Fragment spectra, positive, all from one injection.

add_spectrum(spectrum=1, precMz=305.2080, precursorCharge="1+", ms2=[(305.208,18.6,"C19H29O3+ precursor"),(273.182,100.0,"C18H25O2+ (loss of CH4O)"),(255.171,8.7,"C18H23O+ (loss of CH6O2)"),(245.187,26.4,"C17H25O+ (loss of C2H4O2)"),(161.094,19.6,"C11H13O+"),(149.094,6.9,"C10H13O+"),(147.079,9.1,"C10H11O+"),(145.100,9.4,"C11H13+"),(133.100,8.5,"C10H13+"),(131.084,8.2,"C10H11+")])
Result: The ion is C19H29O3+. Elutes at 9.8 min.

add_spectrum(spectrum=2, precMz=319.1872, precursorCharge="1+", ms2=[(319.186,74.6,"C19H27O4+ precursor"),(301.212,6.1),(287.161,100.0,"C18H23O3+ (loss of CH4O)"),(269.150,4.9,"C18H21O2+ (loss of CH6O2)"),(259.166,36.6,"C17H23O2+ (loss of C2H4O2)"),(177.089,19.6,"C11H13O2+"),(175.073,6.5,"C11H11O2+"),(163.073,25.5,"C10H11O2+"),(137.058,5.3,"C8H9O2+"),(135.079,5.9,"C9H11O+")])
Result: The ion is C19H27O4+. Elutes at 9.8 min.

add_spectrum(spectrum=3, precMz=371.2756, precursorCharge="1+", ms2=[(339.249,23.6,"C20H35O4+ (loss of CH4O)"),(307.223,100.0,"C19H31O3+ (loss of C2H8O2)"),(275.197,17.4,"C18H27O2+ (loss of C3H12O3)"),(209.151,10.0,"C13H21O2+"),(203.125,77.5,"C10H19O4+"),(157.120,11.0,"C9H17O2+"),(153.089,16.6,"C9H13O2+"),(137.094,12.7,"C9H13O+"),(135.079,11.9,"C9H11O+"),(125.095,41.6,"C8H13O+")])
Result: Ion C21H39O5+, likely [M+H]+ of C21H38O5; structure open. Class: Fatty Acyls. Elutes at 9.9 min.

add_spectrum(spectrum=4, precMz=277.2133, precursorCharge="1+", ms2=[(277.213,100.0,"C18H29O2+ precursor"),(259.202,16.1,"C18H27O+ (loss of H2O)"),(245.151,14.0),(217.156,11.0,"C15H21O+ (loss of C3H8O)"),(161.130,14.4,"C12H17+"),(149.131,17.3,"C11H17+"),(147.115,18.1,"C11H15+"),(135.115,24.8,"C10H15+"),(133.100,17.7,"C10H13+"),(121.100,20.5,"C9H13+")])
Result: The ion is C18H29O2+. Elutes at 9.9 min.

add_spectrum(spectrum=5, precMz=329.2653, precursorCharge="1+", ms2=[(279.229,100.0,"C18H31O2+ (loss of CH6O2)"),(261.218,29.8,"C18H29O+ (loss of CH8O3)"),(203.125,38.2,"C10H19O4+"),(187.131,60.3,"C10H19O3+"),(173.115,27.4,"C9H17O3+"),(153.126,17.0,"C10H17O+"),(135.115,29.5,"C10H15+"),(127.110,24.0,"C8H15O+"),(125.095,43.0,"C8H13O+"),(123.115,27.2,"C9H15+")])
Result: Ion C19H37O4+, likely [M+H]+ of C19H36O4; structure open. Elutes at 9.9 min.

add_spectrum(spectrum=6, precMz=295.2237, precursorCharge="1+", ms2=[(295.223,100.0,"C18H31O3+ precursor"),(277.213,74.1,"C18H29O2+ (loss of H2O)"),(263.197,81.1,"C17H27O2+ (loss of CH4O)"),(235.203,31.7,"C16H27O+ (loss of C2H4O2)"),(165.125,29.1,"C11H17O+"),(151.110,19.2,"C10H15O+"),(147.115,26.7,"C11H15+"),(135.115,20.8,"C10H15+"),(133.100,24.6,"C10H13+"),(121.100,20.6,"C9H13+")])
Result: The ion is C18H31O3+. Elutes at 9.9 min.

add_spectrum(spectrum=7, precMz=273.2032, precursorCharge="1+", ms2=[(259.187,94.5,"C14H27O4+ (loss of CH2)"),(227.161,6.5,"C13H23O3+ (loss of C2H6O)"),(213.182,12.3,"C13H25O2+ (loss of C2H4O2)"),(209.151,11.4,"C13H21O2+ (loss of C2H8O2)"),(191.141,12.6,"C13H19O+ (loss of C2H10O3)"),(181.156,57.2,"C12H21O+ (loss of C3H8O3)"),(173.130,42.3,"C13H17+"),(163.146,100.0,"C12H19+"),(149.131,6.8,"C11H17+"),(131.084,8.3,"C10H11+")])
Result: Ion C15H29O4+, likely [M+H]+ of C15H28O4; structure open. Elutes at 10.0 min.
Chance of each structure for C15H28O4 [M+H]+: Dimethyl brassylate, COC(=O)CCCCCCCCCCCC(=O)OC 0.15; none of these 0.85

add_spectrum(spectrum=8, precMz=315.2498, precursorCharge="1+", ms2=[(251.197,100.0,"C16H27O2+ (loss of C2H8O2)"),(233.187,16.5,"C16H25O+ (loss of C2H10O3)"),(201.146,93.0,"C11H21O3+"),(187.131,15.7,"C10H19O3+"),(169.120,73.1,"C10H17O2+"),(153.126,23.4,"C10H17O+"),(141.089,13.1,"C8H13O2+"),(137.094,75.1,"C9H13O+"),(135.115,25.3,"C10H15+"),(131.105,9.7,"C7H15O2+")])
Result: The ion is C18H35O4+. Elutes at 10.0 min.

add_spectrum(spectrum=9, precMz=241.1772, precursorCharge="1+", ms2=[(209.187,14.8),(200.198,18.6),(191.177,27.3),(181.157,29.6,"C12H21O+ (loss of C2H4O2)"),(173.130,34.3,"C13H17+ (loss of CH8O3)"),(163.146,100.0,"C12H19+ (loss of C2H6O3)"),(149.131,18.9,"C11H17+ (loss of C3H8O3)"),(135.115,34.4,"C10H15+"),(131.084,28.0,"C10H11+"),(121.100,63.2,"C9H13+")])
Result: The ion is C14H25O3+. Elutes at 10.0 min.

add_spectrum(spectrum=10, precMz=293.2081, precursorCharge="1+", ms2=[(293.207,100.0,"C18H29O3+ precursor"),(275.197,11.5,"C18H27O2+ (loss of H2O)"),(261.181,8.7,"C17H25O2+ (loss of CH4O)"),(247.202,13.3,"C17H27O+ (loss of CH2O2)"),(159.115,6.6,"C12H15+"),(149.131,6.3,"C11H17+"),(145.099,6.5,"C11H13+"),(135.115,7.4,"C10H15+"),(131.084,6.4,"C10H11+"),(121.100,7.8,"C9H13+")])
Result: The ion is C18H29O3+. Elutes at 10.0 min.

add_spectrum(spectrum=11, precMz=251.1979, precursorCharge="1+", ms2=[(251.197,100.0,"C16H27O2+ precursor"),(233.187,23.5,"C16H25O+ (loss of H2O)"),(215.177,12.1,"C16H23+ (loss of 2 H2O)"),(205.193,10.7,"C15H25+ (loss of CH2O2)"),(169.157,15.4,"C11H21O+ (loss of C5H6O)"),(153.126,16.9,"C10H17O+ (loss of C6H10O)"),(137.094,12.9,"C9H13O+"),(135.115,38.1,"C10H15+"),(133.100,10.2,"C10H13+"),(121.100,22.3,"C9H13+")])
Result: The ion is C16H27O2+. Elutes at 10.0 min.

add_spectrum(spectrum=12, precMz=299.2550, precursorCharge="1+", ms2=[(299.254,100.0,"C18H35O3+ precursor"),(267.229,16.7,"C17H31O2+ (loss of CH4O)"),(235.203,13.2,"C16H27O+ (loss of C2H8O2)"),(217.192,22.9,"C16H25+ (loss of C2H10O3)"),(161.131,12.1,"C12H17+"),(147.115,14.6,"C11H15+"),(137.094,11.4,"C9H13O+"),(135.115,10.9,"C10H15+"),(133.100,18.0,"C10H13+"),(121.100,10.6,"C9H13+")])
Result: The ion is C18H35O3+. Elutes at 10.0 min.

add_spectrum(spectrum=13, precMz=445.3232, precursorCharge="1+", ms2=[(427.312,99.1,"C23H43N2O5+ (loss of H2O)"),(409.301,23.7,"C23H41N2O4+ (loss of 2 H2O)"),(326.265,24.4,"C19H36NO3+"),(298.271,12.0,"C18H36NO2+"),(280.260,11.0,"C18H34NO+"),(201.085,6.7,"C8H13N2O4+"),(177.085,6.4,"C6H13N2O4+"),(159.074,100.0,"C6H11N2O3+"),(130.048,9.6,"C5H8NO3+"),(120.064,41.2,"C4H10NO3+")])
Result: Ion C23H45N2O6+, likely [M+H]+ of C23H44N2O6; structure open. Class: Carboxylic acids and derivatives. Elutes at 10.0 min.

add_spectrum(spectrum=14, precMz=267.2290, precursorCharge="1+", ms2=[(235.203,68.5,"C16H27O+ (loss of CH4O)"),(217.192,100.0,"C16H25+ (loss of CH6O2)"),(193.193,17.4,"C14H25+ (loss of C3H6O2)"),(161.130,28.4),(151.146,12.9,"C11H19+"),(147.115,32.9),(135.115,24.0,"C10H15+"),(133.100,38.7,"C10H13+"),(123.115,15.2,"C9H15+"),(121.100,18.0,"C9H13+")])
Result: The ion is C17H31O2+. Class: Fatty Acyls. Co-elutes with scan 12, which gives this ion as a fragment: possibly formed in the source. Elutes at 10.0 min.

add_spectrum(spectrum=15, precMz=332.2763, precursorCharge="1+", ms2=[(283.223,53.2,"C17H31O3+ (loss of CH7NO)"),(251.197,100.0,"C16H27O2+ (loss of C2H11NO2)"),(233.187,14.5,"C16H25O+ (loss of C2H13NO3)"),(203.125,42.0,"C10H19O4+"),(187.131,49.2,"C10H19O3+"),(155.105,23.4,"C9H15O2+"),(141.089,16.4,"C8H13O2+"),(125.095,25.0,"C8H13O+"),(123.079,24.5,"C8H11O+"),(121.100,6.8,"C9H13+")])
Result: Ion C18H38NO4+, likely [M+NH4]+ of C18H34O4; structure open. Class: Fatty Acyls. Elutes at 10.0 min.

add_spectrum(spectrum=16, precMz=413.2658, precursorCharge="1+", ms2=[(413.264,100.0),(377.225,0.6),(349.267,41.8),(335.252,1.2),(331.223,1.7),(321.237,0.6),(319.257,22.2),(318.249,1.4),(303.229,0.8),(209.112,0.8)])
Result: No annotation. Elutes at 10.0 min.

add_spectrum(spectrum=17, precMz=275.1977, precursorCharge="1+", ms2=[(275.197,100.0,"C18H27O2+ precursor"),(257.187,16.8,"C18H25O+ (loss of H2O)"),(229.192,9.0,"C17H25+ (loss of CH2O2)"),(173.130,10.6,"C13H17+"),(159.115,13.2,"C12H15+"),(149.094,15.4,"C10H13O+"),(147.115,12.5,"C11H15+"),(145.099,12.0,"C11H13+"),(133.100,15.3,"C10H13+"),(131.084,10.1,"C10H11+")])
Result: The ion is C18H27O2+. Elutes at 10.1 min.

add_spectrum(spectrum=18, precMz=307.2236, precursorCharge="1+", ms2=[(307.223,72.0,"C19H31O3+ precursor"),(275.197,100.0,"C18H27O2+ (loss of CH4O)"),(257.187,15.4,"C18H25O+ (loss of CH6O2)"),(247.203,17.9,"C17H27O+ (loss of C2H4O2)"),(177.125,13.7,"C12H17O+"),(163.110,17.3,"C11H15O+"),(151.110,13.8,"C10H15O+"),(149.094,22.0,"C10H13O+"),(137.094,14.4,"C9H13O+"),(133.100,14.6,"C10H13+")])
Result: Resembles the [M+H]+ spectrum of 8-[3-oxo-2-[(E)-pent-2-enyl]cyclopenten-1-yl]octanoic acid (CCC=CCC1=C(CCCCCCCC(=O)O)CCC1=O, m/z 293.2111); the precursor differs by +CH2. Ion C19H31O3+, neutral C19H30O3. The scaffold is a hypothesis. Elutes at 10.1 min.

add_spectrum(spectrum=19, precMz=291.2288, precursorCharge="1+", ms2=[(291.228,100.0,"C19H31O2+ precursor"),(259.203,23.6,"C18H27O+ (loss of CH4O)"),(217.192,26.2,"C16H25+ (loss of C3H6O2)"),(175.146,16.2,"C13H19+"),(161.130,21.4,"C12H17+"),(149.131,27.8,"C11H17+"),(147.115,23.5,"C11H15+"),(135.115,30.4,"C10H15+"),(133.100,22.5,"C10H13+"),(121.100,31.1,"C9H13+")])
Result: The ion is C19H31O2+. Elutes at 10.1 min.

add_spectrum(spectrum=20, precMz=546.3955, precursorCharge="1+", ms2=[(546.395,42.8,"C29H56NO8+ precursor"),(529.368,100.0,"C29H53O8+ (loss of NH3)"),(403.228,34.7,"C20H35O8+"),(335.254,14.0),(291.228,47.9,"C19H31O2+"),(247.203,27.9,"C17H27O+"),(177.110,18.3),(165.089,18.9,"C10H13O2+"),(133.084,46.5),(121.063,13.8,"C8H9O+")])
Result: Ion C29H56NO8+, likely [M+NH4]+ of C29H52O8; structure open. Class: Benzene and substituted derivatives. Elutes at 10.1 min.
Chance of each structure for C29H52O8 [M+NH4]+: CCCCCCC(C)(C)c1ccc(OCCOCCOCCOCCOCCOCCOCCO)cc1 0.31; CCCCCCCCCc1ccc(OCCOCCOCCOCCOCCOCCOCCO)cc1 0.15; CCC(C)CCC(CC)c1ccc(OCCOCCOCCOCCOCCOCCOCCO)cc1 0.05; CC(C)CCCCCCc1ccc(OCCOCCOCCOCCOCCOCCOCCO)cc1 0.04; none of these 0.45

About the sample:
Acquired on: Orbitrap Fusion
Preparation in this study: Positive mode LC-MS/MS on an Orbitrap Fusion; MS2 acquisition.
Study design: Interlaboratory comparison of LC-MS profiling of marine dissolved organic matter and algal extracts. Samples include algal extract alone, a marine DOM matrix, and mixtures of algal extract with the matrix at different proportions.
Method: positive mode, MS2, Orbitrap Fusion
Dataset: DOM Interlab-LCMS 2021 - lab20
